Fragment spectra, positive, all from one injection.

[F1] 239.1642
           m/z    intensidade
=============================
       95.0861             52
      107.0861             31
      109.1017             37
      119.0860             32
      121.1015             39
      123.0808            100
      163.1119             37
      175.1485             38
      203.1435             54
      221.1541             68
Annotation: Composition C14H23O3+; not identified further. Retention 835 s.
Fragment ions: 95.0861 = C7H11+; 107.0861 = C8H11+; 109.1017 = C8H13+; 119.0860 = C9H11+; 121.1015 = C9H13+; 123.0808 = C8H11O+; 163.1119 = C11H15O+; 175.1485 = C13H19+; 203.1435 = C14H19O+; 221.1541 = C14H21O2+

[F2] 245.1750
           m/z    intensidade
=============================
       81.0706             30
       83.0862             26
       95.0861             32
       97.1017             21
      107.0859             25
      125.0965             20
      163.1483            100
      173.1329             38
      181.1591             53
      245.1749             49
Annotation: Likely formula C13H24O4 ([M+H]+, ion C13H25O4+). Retention 835 s.
Fragment ions: 81.0706 = C6H9+; 83.0862 = C6H11+; 95.0861 = C7H11+; 97.1017 = C7H13+; 107.0859 = C8H11+; 125.0965 = C8H13O+; 163.1483 = C12H19+; 173.1329 = C13H17+; 181.1591 = C12H21O+; 245.1749 = C13H25O4+ precursor

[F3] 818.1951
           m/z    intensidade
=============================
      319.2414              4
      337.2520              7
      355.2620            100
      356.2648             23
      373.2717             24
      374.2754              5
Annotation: No annotation. Retention 837 s.

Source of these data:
Species: Mus musculus
Acquired on: Q-Exactive
Study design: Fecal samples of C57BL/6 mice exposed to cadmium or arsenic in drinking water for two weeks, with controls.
This injection: material: feces; strain: C57BL/6; method: nanoLC Q-Exactive positive DDA; time: 2 weeks exposure; medium: drinking water
Title: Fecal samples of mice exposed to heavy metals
